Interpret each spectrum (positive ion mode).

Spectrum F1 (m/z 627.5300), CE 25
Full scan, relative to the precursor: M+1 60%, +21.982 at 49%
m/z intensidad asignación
79.0547 7 C6H7+
81.0703 20 C6H9+
83.0859 10 C6H11+
85.1016 7 C6H13+
91.0545 8 C7H7+
93.0702 13 C7H9+
95.0858 26 C7H11+
97.1014 10 C7H13+
105.0700 7 C8H9+
107.0857 9 C8H11+
109.1012 15 C8H13+
111.1170 4 C8H15+
119.0855 9 C9H11+
121.1012 12 C9H13+
123.1168 7 C9H15+
131.0855 4 C10H11+
133.1010 6 C10H13+
135.1166 7 C10H15+
137.1323 3 C10H17+
145.1009 3 C11H13+
147.1167 3 C11H15+
149.1323 4 C11H17+
163.1478 6 C12H19+
203.1792 7 C15H23+
265.2519 5 C18H33O+
339.2885 7 C21H39O3+
341.3043 36 C21H41O3+
627.5325 100 C41H71O4+ precursor
Call: Likely formula C41H72O5 ([M+H-H2O]+, ion C41H71O4+). Class: Glycerolipids. Estimated probability 0.92. Observed at 16.7 min.

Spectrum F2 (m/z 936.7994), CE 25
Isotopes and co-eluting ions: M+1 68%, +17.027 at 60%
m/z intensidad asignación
81.0701 93 C6H9+
83.0859 28 C6H11+
91.0541 40 C7H7+
93.0704 45 C7H9+
95.0858 100 C7H11+
97.1016 33 C7H13+
107.0859 40 C8H11+
109.1011 81 C8H13+
121.1009 65 C9H13+
135.1171 63 C10H15+
149.1325 32 C11H17+
157.0999 34
161.1329 33 C12H17+
215.2444 28
516.1086 35
562.4948 52 C36H66O4+•
563.4971 70
603.5310 53
651.5297 38
Call: Likely formula C60H102O6 ([M+NH4]+, ion C60H106NO6+). Estimated probability 1.00. Observed at 16.8 min.

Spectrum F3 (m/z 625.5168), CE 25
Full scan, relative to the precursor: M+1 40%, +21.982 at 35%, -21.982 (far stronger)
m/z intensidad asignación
79.0546 9 C6H7+
81.0703 22 C6H9+
83.0860 11 C6H11+
85.1017 4 C6H13+
91.0545 11 C7H7+
93.0701 13 C7H9+
95.0857 25 C7H11+
97.1014 8 C7H13+
105.0700 10 C8H9+
107.0857 10 C8H11+
109.1012 14 C8H13+
111.1169 4 C8H15+
117.0698 5 C9H9+
119.0855 13 C9H11+
121.1011 14 C9H13+
123.1167 6 C9H15+
131.0854 7 C10H11+
133.1009 9 C10H13+
135.1167 11 C10H15+
145.1008 4 C11H13+
147.1165 5 C11H15+
149.1322 5 C11H17+
159.1162 4 C12H15+
161.1320 5 C12H17+
203.1789 7 C15H23+
265.2517 5 C18H33O+
339.2887 38 C21H39O3+
625.5173 100 C41H69O4+ precursor
Call: Ion formula C41H69O4+; adduct and structure open. Estimated probability 0.95. Observed at 16.8 min.

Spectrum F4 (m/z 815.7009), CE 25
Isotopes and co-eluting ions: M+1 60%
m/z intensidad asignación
184.0729 100 C5H15NO4P+
Call: Lipid SM 42:1;O2 (C47H95N2O6P, [M+H]+); chains and positions are not fixed. Estimated probability 0.92. Observed at 16.8 min.

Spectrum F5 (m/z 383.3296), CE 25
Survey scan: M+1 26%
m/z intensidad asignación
81.0703 4 C6H9+
83.0858 1 C6H11+
85.1015 1 C6H13+
95.0859 2 C7H11+
97.1012 1 C7H13+
107.0492 1 C7H7O+
109.1013 2 C8H13+
123.1165 1 C9H15+
149.1326 1 C11H17+
157.1007 1 C12H13+
163.1476 1 C12H19+
175.1113 1 C12H15O+
247.2418 1 C18H31+
327.0782 1
365.3203 1 C27H41+
383.3297 100 C27H43O+ precursor
Call: Ion formula C27H43O+; adduct and structure open. Estimated probability 1.00. Observed at 16.8 min.
Candidates, with the chance of each: 3,5-cholestadien-7-one, CC(C)CCCC(C)C1CCC2C3C(=O)C=C4C=CCCC4(C)C3CCC12C as [M+H]+: 0.15; Cholest-4,6-Dien-3-One, CC(C)CCCC(C)C1CCC2C3C=CC4=CC(=O)CCC4(C)C3CCC12C as [M+H]+: 0.15; CC(C)CCCC(C)C1CCC2C3C(C=O)=C4C=CCCC4(C)C3CCC12C as [M+H]+: 0.04; 7-Oxocholesterol, CC(C)CCCC(C)C1CCC2C3C(=O)C=C4CC(O)CCC4(C)C3CCC12C as [M+H-H2O]+: 0.04; something else: 0.62

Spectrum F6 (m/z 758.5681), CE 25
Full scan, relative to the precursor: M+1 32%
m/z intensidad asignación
184.0728 100 C5H15NO4P+
758.5627 5 C42H81NO8P+ precursor
Call: Lipid: PC 34:2 (C42H80NO8P, [M+H]+). Only the total of carbons and double bonds is known. Observed at 16.8 min.

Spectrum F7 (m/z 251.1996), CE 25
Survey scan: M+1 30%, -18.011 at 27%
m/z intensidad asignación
79.0546 6 C6H7+
81.0703 10 C6H9+
85.1016 4 C6H13+
93.0702 6 C7H9+
95.0857 11 C7H11+
97.0651 6 C6H9O+
99.0809 5 C6H11O+
107.0855 7 C8H11+
109.1013 6 C8H13+
113.0962 6 C7H13O+
119.0856 6 C9H11+
121.1012 12 C9H13+
123.1166 4 C9H15+
127.1115 7 C8H15O+
131.0856 5 C10H11+
133.1010 8 C10H13+
135.0801 10 C9H11O+
135.1166 7 C10H15+
141.1272 6 C9H17O+
147.1164 5 C11H15+
149.0956 5 C10H13O+
149.1324 6 C11H17+
155.1429 4 C10H19O+
159.1167 5
191.1784 5
215.1789 22 C16H23+
233.1894 21 C16H25O+
251.1999 100 C16H27O2+ precursor
Call: Ion formula C16H27O2+; adduct and structure open. Estimated probability 1.00. Observed at 16.8 min.

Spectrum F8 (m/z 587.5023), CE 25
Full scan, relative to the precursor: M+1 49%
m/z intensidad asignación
79.0546 4 C6H7+
81.0703 21 C6H9+
83.0859 11 C6H11+
85.1015 2 C6H13+
93.0702 6 C7H9+
95.0858 25 C7H11+
97.1014 10 C7H13+
107.0856 5 C8H11+
109.1012 12 C8H13+
111.1169 5 C8H15+
119.0854 2 C9H11+
121.1011 13 C9H13+
123.1168 9 C9H15+
133.1010 3 C10H13+
135.1165 9 C10H15+
137.1324 5 C10H17+
147.1168 2 C11H15+
149.1322 6 C11H17+
151.1480 3 C11H19+
153.1276 2 C10H17O+
161.1324 3 C12H17+
163.1478 3 C12H19+
175.1480 2 C13H19+
233.2264 3 C17H29+
245.2262 2 C18H29+
251.2364 6 C17H31O+
263.2362 5 C18H31O+
587.5021 100 C38H67O4+ precursor
Call: Ion formula C38H67O4+; adduct and structure open. Estimated probability 0.99. Observed at 16.8 min.

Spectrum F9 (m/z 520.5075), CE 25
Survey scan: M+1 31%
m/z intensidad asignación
81.0704 9 C6H9+
83.0858 7 C6H11+
95.0857 10 C7H11+
97.1014 6 C7H13+
109.1013 7 C8H13+
121.1012 7 C9H13+
135.1165 5 C10H15+
252.2675 9
256.2629 4 C16H34NO+
264.2679 100 C18H34N+
280.2627 21 C18H34NO+
282.2784 15 C18H36NO+
502.4972 67 C34H64NO+
520.5081 61 C34H66NO2+ precursor
Call: Fragments are those of a ceramide. Mass fits Cer 18:1;O2/16:0, C34H67NO3, as [M+H-H2O]+. Observed at 16.8 min.

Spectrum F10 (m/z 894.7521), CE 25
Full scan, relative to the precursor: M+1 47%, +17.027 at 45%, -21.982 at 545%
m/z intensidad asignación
79.0546 6 C6H7+
81.0703 17 C6H9+
83.0859 11 C6H11+
85.1016 7 C6H13+
91.0547 6 C7H7+
93.0700 7 C7H9+
95.0857 22 C7H11+
97.1014 11 C7H13+
105.0701 5 C8H9+
107.0856 6 C8H11+
109.1013 13 C8H13+
119.0856 6 C9H11+
121.1010 16 C9H13+
123.1168 8 C9H15+
131.0850 7 C10H11+
135.1164 11 C10H15+
137.1322 7 C10H17+
149.1324 5 C11H17+
184.0729 7
219.2101 6 C16H27+
237.2197 6
239.2363 6 C16H31O+
293.2260 7 C22H29+
313.2729 20 C19H37O3+
549.4870 100 C35H65O4+
595.4728 5 C39H63O4+
621.4794 16
623.5013 25
Call: Likely formula C57H96O6 ([M+NH4]+, ion C57H100NO6+). Estimated probability 0.98. Observed at 16.8 min.

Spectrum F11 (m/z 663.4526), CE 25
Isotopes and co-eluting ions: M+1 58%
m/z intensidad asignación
439.2025 21 C26H32O4P+
495.2647 100 C30H40O4P+
551.3272 71 C34H48O4P+
607.3896 42 C38H56O4P+
663.4495 11 C42H64O4P+ precursor
Call: Neutral formula C42H63O4P ([M+H]+); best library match Tris(2,4-di-tert-butylphenyl)phosphate, SMILES CC(C)(C)c1ccc(OP(=O)(Oc2ccc(C(C)(C)C)cc2C(C)(C)C)Oc2ccc(C(C)(C)C)cc2C(C)(C)C)c(C(C)(C)C)c1. Observed at 16.8 min.

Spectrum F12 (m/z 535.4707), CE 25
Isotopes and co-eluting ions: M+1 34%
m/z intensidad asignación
81.0703 18 C6H9+
83.0859 15 C6H11+
85.1015 10 C6H13+
93.0700 3 C7H9+
95.0858 23 C7H11+
97.1014 13 C7H13+
107.0857 3 C8H11+
109.1013 16 C8H13+
111.0807 2 C7H11O+
111.1170 7 C8H15+
121.1012 12 C9H13+
123.1167 10 C9H15+
125.1323 1 C9H17+
135.1166 10 C10H15+
137.1322 5 C10H17+
149.1322 5 C11H17+
151.1480 2 C11H19+
163.1479 2 C12H19+
205.1945 1 C15H25+
211.2052 4 C14H27O+
219.2102 3 C16H27+
225.2209 4 C15H29O+
237.2207 4 C16H29O+
251.2359 3
299.0624 2
299.2574 4 C18H35O3+
313.2725 2
535.4703 100 C34H63O4+ precursor
Call: Ion formula C34H63O4+; adduct and structure open. Estimated probability 0.99. Observed at 16.8 min.

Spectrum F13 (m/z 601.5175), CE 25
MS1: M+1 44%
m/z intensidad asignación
79.0546 3 C6H7+
81.0703 20 C6H9+
83.0859 10 C6H11+
93.0702 6 C7H9+
95.0858 23 C7H11+
97.1014 9 C7H13+
107.0857 5 C8H11+
109.1013 13 C8H13+
111.1168 4 C8H15+
113.0962 2 C7H13O+
119.0856 2 C9H11+
121.1011 9 C9H13+
123.1168 9 C9H15+
133.1007 3 C10H13+
135.1165 8 C10H15+
137.1323 3 C10H17+
147.1166 2 C11H15+
149.1322 5 C11H17+
151.1478 2 C11H19+
161.1323 2 C12H17+
163.1477 4 C12H19+
165.1628 2
175.1479 2 C13H19+
245.2258 2 C18H29+
247.2425 2 C18H31+
263.2363 6 C18H31O+
265.2521 9 C18H33O+
601.5177 100 C39H69O4+ precursor
Call: Ion formula C39H69O4+; adduct and structure open. Class: Glycerolipids. Estimated probability 1.00. Observed at 16.8 min.

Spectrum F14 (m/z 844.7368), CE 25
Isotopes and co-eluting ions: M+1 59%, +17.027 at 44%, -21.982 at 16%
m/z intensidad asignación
81.0703 30 C6H9+
83.0859 17 C6H11+
93.0701 12 C7H9+
95.0857 36 C7H11+
97.1014 13 C7H13+
109.1013 26 C8H13+
121.1010 24 C9H13+
123.1168 18 C9H15+
133.1008 15 C10H13+
135.1166 21 C10H15+
149.1325 14 C11H17+
184.0727 22
203.1794 12 C15H23+
285.2418 20 C17H33O3+
311.2573 16 C19H35O3+
313.2727 26
339.2891 13 C21H39O3+
521.4537 26
523.4710 67 C33H63O4+
545.4557 48 C35H61O4+
547.4717 28 C35H63O4+
549.4866 61 C35H65O4+
571.4708 39 C37H63O4+
573.4858 48
575.5017 100
577.5166 27
599.5037 22 C39H67O4+
603.5299 12
Call: [M+NH4]+ of TG 50:4, C53H94O6 (rule-based lipid annotation). Only the total of carbons and double bonds is known. Observed at 16.8 min.

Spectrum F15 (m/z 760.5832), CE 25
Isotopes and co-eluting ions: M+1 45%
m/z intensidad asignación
184.0729 100 C5H15NO4P+
760.5844 5 C42H83NO8P+ precursor
Call: Likely formula C42H82NO8P ([M+H]+, ion C42H83NO8P+). Class: Glycerophospholipids. Estimated probability 0.94. Observed at 16.8 min.

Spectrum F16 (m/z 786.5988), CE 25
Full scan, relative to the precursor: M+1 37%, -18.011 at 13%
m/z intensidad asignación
184.0728 100 C5H15NO4P+
264.2680 13 C18H34N+
786.6004 6 C44H85NO8P+ precursor
Call: [M+H]+ of PC 36:2, C44H84NO8P (rule-based lipid annotation). Only the total of carbons and double bonds is known. Observed at 16.8 min.

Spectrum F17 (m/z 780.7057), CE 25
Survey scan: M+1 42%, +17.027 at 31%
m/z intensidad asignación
81.0703 20 C6H9+
83.0858 15 C6H11+
85.1018 13 C6H13+
95.0857 34 C7H11+
97.1013 14 C7H13+
109.1009 24 C8H13+
121.1012 13 C9H13+
123.1169 14 C9H15+
135.1165 12 C10H15+
184.0730 69
211.2057 16 C14H27O+
285.2419 17 C17H33O3+
313.2728 18
481.4262 20 C30H57O4+
493.4240 11 C31H57O4+
495.4401 27 C31H59O4+
507.4397 90 C32H59O4+
509.4555 100 C32H61O4+
521.4552 70 C33H61O4+
523.4565 46
523.5353 16
524.5303 36
535.4706 96 C34H63O4+
537.4856 41
549.4879 20 C35H65O4+
551.5011 32
563.5007 16
762.7514 12
Call: Level 3: TG 45:1 | C48H90O6 | [M+NH4]+. Observed at 16.8 min.

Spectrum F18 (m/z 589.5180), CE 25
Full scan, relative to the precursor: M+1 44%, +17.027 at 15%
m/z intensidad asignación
79.0547 1 C6H7+
81.0703 13 C6H9+
83.0859 12 C6H11+
85.0651 1 C5H9O+
85.1016 2 C6H13+
93.0702 3 C7H9+
95.0858 17 C7H11+
97.1014 12 C7H13+
99.0808 1 C6H11O+
107.0857 3 C8H11+
109.1013 9 C8H13+
111.0805 1 C7H11O+
111.1170 6 C8H15+
113.0960 1 C7H13O+
121.1011 11 C9H13+
123.1168 5 C9H15+
135.1166 11 C10H15+
137.1323 3 C10H17+
149.1322 5 C11H17+
151.1477 3 C11H19+
153.1273 1 C10H17O+
163.1477 2 C12H19+
165.1635 1 C12H21+
233.2256 2 C17H29+
247.2418 2 C18H31+
251.2362 7 C17H31O+
265.2520 7 C18H33O+
589.5174 100 C38H69O4+ precursor
Call: Ion formula C38H69O4+; adduct and structure open. Estimated probability 0.99. Observed at 16.8 min.

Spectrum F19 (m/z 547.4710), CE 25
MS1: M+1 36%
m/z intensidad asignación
79.0547 2 C6H7+
81.0703 18 C6H9+
83.0859 14 C6H11+
85.0654 1 C5H9O+
85.1016 2 C6H13+
93.0702 5 C7H9+
95.0858 18 C7H11+
97.0649 1 C6H9O+
97.1015 13 C7H13+
99.0807 1 C6H11O+
107.0856 4 C8H11+
109.1013 11 C8H13+
111.0805 2 C7H11O+
111.1170 6 C8H15+
121.1012 16 C9H13+
123.1168 9 C9H15+
135.1167 15 C10H15+
137.1323 6 C10H17+
139.1115 1 C9H15O+
149.1322 7 C11H17+
151.1479 1 C11H19+
153.1271 1 C10H17O+
163.1478 2 C12H19+
209.1903 1 C14H25O+
219.2104 6 C16H27+
237.2208 15 C16H29O+
311.2579 2 C19H35O3+
547.4710 100 C35H63O4+ precursor
Call: Ion formula C35H63O4+; adduct and structure open. Estimated probability 0.99. Observed at 16.9 min.

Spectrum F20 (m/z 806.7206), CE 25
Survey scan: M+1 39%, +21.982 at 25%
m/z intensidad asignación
81.0702 22 C6H9+
83.0858 13 C6H11+
85.1017 10 C6H13+
95.0859 26 C7H11+
97.1014 11 C7H13+
109.1013 18 C8H13+
121.1012 16 C9H13+
123.1168 12 C9H15+
135.1166 17 C10H15+
184.0730 63
237.2210 10 C16H29O+
264.2675 11
265.2747 10
299.2558 11
313.2728 16
507.4404 36 C32H59O4+
509.4552 17 C32H61O4+
521.4565 32 C33H61O4+
524.5309 9
533.4555 55 C34H61O4+
535.4709 100 C34H63O4+
537.4847 15
547.4719 31 C35H63O4+
549.4850 65
561.4853 29
563.5031 33 C36H67O4+
577.5178 27 C37H69O4+
788.7689 10
Call: Level 3: TG 47:2 | C50H92O6 | [M+NH4]+. Observed at 16.9 min.

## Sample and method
Organism: Homo sapiens
Instrument: ABI Sciex 6600 TripleTOF
Sample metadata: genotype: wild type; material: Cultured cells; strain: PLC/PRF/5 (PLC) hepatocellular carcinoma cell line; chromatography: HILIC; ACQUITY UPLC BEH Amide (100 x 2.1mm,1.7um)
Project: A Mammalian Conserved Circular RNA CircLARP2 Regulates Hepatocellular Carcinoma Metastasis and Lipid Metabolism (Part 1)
